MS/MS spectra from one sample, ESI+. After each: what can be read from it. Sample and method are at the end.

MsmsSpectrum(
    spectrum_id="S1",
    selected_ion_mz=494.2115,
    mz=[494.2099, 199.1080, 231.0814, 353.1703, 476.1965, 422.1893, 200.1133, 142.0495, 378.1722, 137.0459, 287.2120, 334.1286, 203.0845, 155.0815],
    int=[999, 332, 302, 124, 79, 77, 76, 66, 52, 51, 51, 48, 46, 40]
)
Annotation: No annotation. Eluted at 1.0 min.

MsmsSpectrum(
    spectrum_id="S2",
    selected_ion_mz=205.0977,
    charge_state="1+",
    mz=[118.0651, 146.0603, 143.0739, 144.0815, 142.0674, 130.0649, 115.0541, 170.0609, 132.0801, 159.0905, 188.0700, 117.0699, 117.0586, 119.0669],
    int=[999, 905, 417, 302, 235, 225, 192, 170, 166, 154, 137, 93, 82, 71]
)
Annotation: Tryptophan, C11H12N2O2, [M+H]+, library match (level 2). SMILES NC(Cc1c[nH]c2ccccc12)C(=O)O. Eluted at 2.4 min.
Peak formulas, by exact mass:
115.0541 = C9H7+ (loss of C2H6N2O2)
117.0699 = C9H9+ (loss of C2H4N2O2)
118.0651 = C8H8N+ (*c1c[nH]c2ccccc12)
130.0649 = C9H8N+ indolylmethyl (quinolinium)
132.0801 = C9H10N+ (*Cc1c[nH]c2ccccc12)
143.0739 = C10H9N+•
144.0815 = C10H10N+ (loss of CH3NO2)
146.0603 = C9H8NO+ (loss of C2H5NO)
170.0609 = C11H8NO+ (loss of H2O + NH3)
188.0700 = C11H10NO2+ (loss of NH3)

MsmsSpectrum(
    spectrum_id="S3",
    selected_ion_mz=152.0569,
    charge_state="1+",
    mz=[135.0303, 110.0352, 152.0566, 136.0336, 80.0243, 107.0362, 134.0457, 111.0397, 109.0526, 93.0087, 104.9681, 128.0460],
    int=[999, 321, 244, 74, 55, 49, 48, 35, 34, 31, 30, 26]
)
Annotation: guanine, C5H5N5O, [M+H]+, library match (level 2). SMILES Nc1nc(=O)c2[nH]cnc2[nH]1 The isomer Isoguanine (Nc1nc(=O)[nH]c2nc[nH]c12) fits about as well. Eluted at 0.9 min.
Peak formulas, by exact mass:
110.0352 = C4H4N3O+ (loss of CH2N2)
134.0457 = C5H4N5+ (loss of H2O)
135.0303 = C5H3N4O+ (loss of NH3)
152.0566 = precursor

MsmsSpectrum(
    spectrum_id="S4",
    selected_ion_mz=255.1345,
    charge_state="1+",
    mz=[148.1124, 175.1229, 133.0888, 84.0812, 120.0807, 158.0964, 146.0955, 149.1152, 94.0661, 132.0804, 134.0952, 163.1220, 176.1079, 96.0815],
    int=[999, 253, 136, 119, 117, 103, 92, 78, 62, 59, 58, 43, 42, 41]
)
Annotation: Likely formula C12H18N2O4 ([M+H]+, ion C12H19N2O4+). Confidence 0.91. Eluted at 2.3 min.
Candidates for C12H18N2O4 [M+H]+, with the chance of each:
pyrraline, NC(CCCCn1c(C=O)ccc1CO)C(=O)O (30%)
not listed (70%)
Peak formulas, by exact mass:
84.0812 = C5H10N+
94.0661 = C6H8N+
96.0815 = C6H10N+
120.0807 = C8H10N+
132.0804 = C9H10N+
133.0888 = C9H11N+•
148.1124 = C10H14N+
158.0964 = C11H12N+ (loss of CH7NO4)
175.1229 = C11H15N2+ (loss of CH4O4)
176.1079 = C11H14NO+ (loss of CH5NO3)

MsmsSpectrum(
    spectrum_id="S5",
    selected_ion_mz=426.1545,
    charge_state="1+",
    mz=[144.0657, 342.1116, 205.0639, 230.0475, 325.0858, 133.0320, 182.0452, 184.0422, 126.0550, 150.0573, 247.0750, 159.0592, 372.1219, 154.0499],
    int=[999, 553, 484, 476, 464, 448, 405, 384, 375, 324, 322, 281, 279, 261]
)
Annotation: Likely formula C15H27N3O9S ([M+H]+, ion C15H28N3O9S+). Confidence 0.93. Eluted at 0.8 min.
Peak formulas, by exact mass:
126.0550 = C6H8NO2+
133.0320 = C5H9O2S+
144.0657 = C6H10NO3+
154.0499 = C7H8NO3+
159.0592 = C6H11N2OS+
182.0452 = C8H8NO4+
184.0422 = C8H10NO2S+
247.0750 = C9H15N2O4S+
325.0858 = C14H17N2O5S+
342.1116 = C14H20N3O5S+ (loss of CH8O4)
372.1219 = C15H22N3O6S+ (loss of 3 H2O)

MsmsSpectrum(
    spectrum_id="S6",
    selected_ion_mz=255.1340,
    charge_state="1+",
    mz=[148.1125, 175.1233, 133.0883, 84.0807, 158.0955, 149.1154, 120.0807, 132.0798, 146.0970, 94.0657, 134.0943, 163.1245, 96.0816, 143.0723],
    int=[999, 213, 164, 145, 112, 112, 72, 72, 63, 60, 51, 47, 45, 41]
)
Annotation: Likely formula C12H18N2O4 ([M+H]+, ion C12H19N2O4+). Confidence 0.91. Eluted at 2.3 min.
Candidates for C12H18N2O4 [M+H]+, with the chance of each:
pyrraline, NC(CCCCn1c(C=O)ccc1CO)C(=O)O (30%)
not listed (70%)
Peak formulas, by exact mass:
84.0807 = C5H10N+
94.0657 = C6H8N+
96.0816 = C6H10N+
120.0807 = C8H10N+
133.0883 = C9H11N+•
146.0970 = C10H12N+
148.1125 = C10H14N+
175.1233 = C11H15N2+ (loss of CH4O4)

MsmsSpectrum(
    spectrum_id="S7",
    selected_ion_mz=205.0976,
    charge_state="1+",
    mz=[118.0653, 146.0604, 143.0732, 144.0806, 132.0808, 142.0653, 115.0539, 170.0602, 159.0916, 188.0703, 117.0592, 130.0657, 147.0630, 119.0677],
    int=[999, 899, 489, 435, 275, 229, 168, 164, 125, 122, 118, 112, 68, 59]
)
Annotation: Tryptophan, C11H12N2O2, [M+H]+, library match (level 2). SMILES NC(Cc1c[nH]c2ccccc12)C(=O)O. Eluted at 2.4 min.
Peak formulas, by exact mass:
115.0539 = C9H7+ (loss of C2H6N2O2)
118.0653 = C8H8N+ (*c1c[nH]c2ccccc12)
130.0657 = C9H8N+ indolylmethyl (quinolinium)
132.0808 = C9H10N+ (*Cc1c[nH]c2ccccc12)
142.0653 = C10H8N+ (loss of CH5NO2)
143.0732 = C10H9N+•
144.0806 = C10H10N+ (loss of CH3NO2)
146.0604 = C9H8NO+ (loss of C2H5NO)
159.0916 = C10H11N2+ tryptophan immonium
170.0602 = C11H8NO+ (loss of H2O + NH3)
188.0703 = C11H10NO2+ (loss of NH3)

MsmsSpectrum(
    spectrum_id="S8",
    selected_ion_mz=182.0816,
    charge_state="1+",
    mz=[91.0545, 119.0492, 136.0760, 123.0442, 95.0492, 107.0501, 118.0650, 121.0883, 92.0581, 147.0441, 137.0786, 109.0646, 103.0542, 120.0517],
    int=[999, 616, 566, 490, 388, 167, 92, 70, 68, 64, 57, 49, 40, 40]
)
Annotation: Level 2: Tyrosine | C9H11NO3 | [M+H]+ | NC(Cc1ccc(O)cc1)C(=O)O. Eluted at 0.8 min.
Peak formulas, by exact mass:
91.0545 = C7H7+ benzyl/tropylium
95.0492 = C6H7O+ (*c1ccc(O)cc1)
103.0542 = C8H7+ (loss of CH5NO3)
107.0501 = C7H7O+ hydroxybenzyl
109.0646 = C7H9O+ (*Cc1ccc(O)cc1)
118.0650 = C8H8N+ (loss of CH2O2 + H2O)
119.0492 = C8H7O+ (loss of CH5NO2)
123.0442 = C7H7O2+ (loss of C2H5NO)
136.0760 = C8H10NO+ tyrosine immonium
147.0441 = C9H7O2+ (loss of H2O + NH3)

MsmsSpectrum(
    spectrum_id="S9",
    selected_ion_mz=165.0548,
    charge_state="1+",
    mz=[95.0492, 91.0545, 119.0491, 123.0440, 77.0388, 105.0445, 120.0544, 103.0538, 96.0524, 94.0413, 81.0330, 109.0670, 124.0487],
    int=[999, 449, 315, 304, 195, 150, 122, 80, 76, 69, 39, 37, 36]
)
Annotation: Ion formula C9H9O3+; adduct and structure open. Confidence 1.00. Eluted at 0.8 min.
Peak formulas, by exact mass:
77.0388 = C6H5+ (loss of C3H4O3)
91.0545 = C7H7+ (loss of C2H2O3)
95.0492 = C6H7O+ (loss of C3H2O2)
103.0538 = C8H7+ (loss of CH2O3)
119.0491 = C8H7O+ (loss of CH2O2)
123.0440 = C7H7O2+ (loss of C2H2O)

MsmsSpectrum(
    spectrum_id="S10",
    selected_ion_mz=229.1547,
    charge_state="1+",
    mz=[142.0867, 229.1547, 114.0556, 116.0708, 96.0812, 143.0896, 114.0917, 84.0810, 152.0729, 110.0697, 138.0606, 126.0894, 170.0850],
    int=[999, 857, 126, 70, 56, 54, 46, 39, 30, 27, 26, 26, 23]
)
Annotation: Ion formula C11H21N2O3+; adduct and structure open. May be an in-source fragment. Confidence 0.99. Eluted at 0.8 min.
Peak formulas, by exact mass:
96.0812 = C6H10N+
114.0556 = C5H8NO2+
114.0917 = C6H12NO+
116.0708 = C5H10NO2+
142.0867 = C7H12NO2+ (loss of C4H9NO)
229.1547 = precursor

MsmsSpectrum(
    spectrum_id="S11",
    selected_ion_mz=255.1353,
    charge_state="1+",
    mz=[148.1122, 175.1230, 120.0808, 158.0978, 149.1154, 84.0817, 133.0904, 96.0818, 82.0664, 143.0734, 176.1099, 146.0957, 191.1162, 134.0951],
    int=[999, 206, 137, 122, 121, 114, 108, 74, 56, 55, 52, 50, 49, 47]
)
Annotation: Ion formula C12H19N2O4+; adduct and structure open. This ion alone may not settle the call. Confidence 0.93. Eluted at 2.1 min.
Peak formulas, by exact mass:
84.0817 = C5H10N+
96.0818 = C6H10N+
120.0808 = C8H10N+
146.0957 = C10H12N+
148.1122 = C10H14N+
175.1230 = C11H15N2+ (loss of CH4O4)

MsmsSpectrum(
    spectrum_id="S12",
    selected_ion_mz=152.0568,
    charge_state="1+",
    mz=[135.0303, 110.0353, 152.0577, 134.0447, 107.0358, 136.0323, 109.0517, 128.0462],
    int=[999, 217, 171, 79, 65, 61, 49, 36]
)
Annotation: [M+H]+ of guanine (C5H5N5O); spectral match. c1(=O)nc(N)[nH]c2nc[nH]c12 Ambiguous: Isoguanine (Nc1nc(=O)[nH]c2nc[nH]c12) fits too. Eluted at 0.9 min.
Peak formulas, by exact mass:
109.0517 = C4H5N4+ (loss of HNCO)
110.0353 = C4H4N3O+ (loss of CH2N2)
135.0303 = C5H3N4O+ (loss of NH3)
152.0577 = precursor

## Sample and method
Organism or sample type: Kyphosus
MS platform: maXis
This injection: extract: 50% MeOH/H2O; gut section: midgut 4; material: gut digesta; method: polar C18, ESI positive, DDA, maXis HD
Title: Fishgut Samples from Kona June 2019
Keywords: fish, gut, GI tract, pyloric caecum, stomach
MassIVE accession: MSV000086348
